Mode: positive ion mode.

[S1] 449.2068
449.209 (8) (C18H33N4O7S+ precursor)
431.195 (6) (C18H31N4O6S+ loss of H2O)
391.233 (7)
387.163 (7)
343.197 (8)
334.144 (16)
318.667 (10)
318.179 (28) (C17H24N3O3+)
317.681 (85)
317.135 (14)
316.132 (68) (C13H22N3O4S+)
309.172 (8)
286.166 (13) (C14H24NO5+)
261.124 (41)
256.163 (10) (C12H22N3O3+)
249.160 (10) (C14H21N2O2+)
248.111 (8) (C10H18NO6+)
247.111 (100) (C10H19N2O3S+)
245.132 (7)
244.129 (31) (C10H18N3O4+)
204.103 (9)
203.103 (67) (C8H15N2O4+)
185.091 (60) (C8H13N2O3+)
183.149 (13) (C10H19N2O+)
175.108 (30) (C7H15N2O3+)
173.093 (39) (C10H11N3+•)
159.078 (6)
147.077 (17) (C8H9N3+•)
141.064 (9)
136.076 (38) (C8H10NO+)
130.086 (31) (C6H12NO2+)
130.050 (8) (C5H8NO3+)
129.102 (22) (C6H13N2O+)
116.071 (68) (C5H10NO2+)
104.053 (99) (C4H10NS+)
86.096 (7) (C5H12N+)
Interpretation: Ion C18H33N4O7S+, likely [M+H]+ of C18H32N4O7S; structure open. Confidence 0.92. Retention time: 93 s.
Possible structures for C18H32N4O7S [M+H]+ (probability): CSCCC(NC(=O)C(NC(=O)C(N)C(C)O)C(C)O)C(=O)N1CCCC1C(=O)O, p=0.47 | none of these, p=0.53

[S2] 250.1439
250.145 (46) (C14H20NO3+ precursor)
232.138 (4)
205.141 (12)
204.137 (100) (C13H18NO+ loss of CH2O2)
186.128 (9) (C13H16N+ loss of CH2O2 + H2O)
181.099 (5)
143.084 (4)
131.055 (4)
130.066 (4) (C9H8N+)
122.036 (4)
120.080 (28) (C8H10N+)
119.072 (45) (C8H9N+•)
118.062 (14)
117.069 (5) (C9H9+)
110.069 (8)
91.052 (6)
85.069 (4)
85.029 (3)
84.081 (4)
84.043 (3)
Interpretation: Ion formula C14H20NO3+; adduct and structure open. Class: Carboxylic acids and derivatives. Confidence 0.99. Retention time: 127 s.

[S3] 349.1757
349.176 (11) (C18H25N2O5+ precursor)
338.095 (9)
322.112 (5)
305.176 (7)
287.144 (6)
261.160 (6) (C15H21N2O2+ loss of C3H4O3)
253.130 (7)
250.081 (7)
240.202 (8)
239.005 (6)
234.151 (8)
221.168 (8)
218.111 (6)
217.098 (6) (C12H13N2O2+)
215.127 (12) (C11H19O4+)
205.167 (9)
190.163 (19)
169.139 (5)
166.086 (73) (C9H12NO2+)
160.102 (7)
156.101 (25) (C8H14NO2+)
156.064 (7) (C7H10NO3+)
154.058 (6)
152.098 (6)
150.090 (7)
144.092 (6)
143.115 (6)
121.076 (7) (C7H9N2+)
120.080 (100) (C8H10N+)
120.054 (8)
113.006 (6)
110.060 (7) (C6H8NO+)
100.038 (6) (C4H6NO2+)
86.096 (6) (C5H12N+)
85.106 (11)
84.036 (5)
Interpretation: Ion C18H25N2O5+, likely [M+H]+ of C18H24N2O5; structure open. Class: Carboxylic acids and derivatives. Confidence 0.92. Retention time: 186 s.

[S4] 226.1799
226.179 (100) (C13H24NO2+ precursor)
221.149 (14)
212.140 (16)
211.177 (15)
209.152 (37) (C13H21O2+ loss of NH3)
208.169 (16) (C13H22NO+ loss of H2O)
201.973 (13)
198.184 (14) (C12H24NO+ loss of CO)
191.144 (28) (C13H19O+ loss of H2O + NH3)
186.967 (13)
184.985 (15)
182.153 (14) (C11H20NO+ loss of C2H4O)
181.099 (16)
179.104 (16)
173.132 (94) (C13H17+ loss of 2 H2O + NH3)
163.970 (19)
163.149 (21) (C12H19+ loss of CH5NO2)
161.971 (46)
151.150 (13)
149.131 (33)
147.120 (19)
143.961 (25)
128.103 (18)
114.955 (23)
111.084 (24)
109.101 (26) (C8H13+)
107.086 (32) (C8H11+)
99.080 (14) (C6H11O+)
97.101 (13) (C7H13+)
97.065 (23) (C6H9O+)
95.084 (17) (C7H11+)
86.099 (15)
86.060 (21) (C4H8NO+)
83.082 (18)
81.069 (56) (C6H9+)
79.052 (12)
Interpretation: Ion formula C13H24NO2+; adduct and structure open. Confidence 0.99. Retention time: 405 s.

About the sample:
Organism listed for the study: Homo sapiens
Acquired on: maXis
Study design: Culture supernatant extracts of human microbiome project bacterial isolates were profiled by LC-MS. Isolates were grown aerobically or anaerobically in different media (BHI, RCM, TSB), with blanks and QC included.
Sample: setting: anaerobic; method: C18 reverse phase, positive ESI, maXis Impact HD; extract: SPE, 100% methanol elution; strain: Bacteroides sp. D2; material: culture supernatant; medium: tryptic soy broth
Title: HMP cultures full set
MassIVE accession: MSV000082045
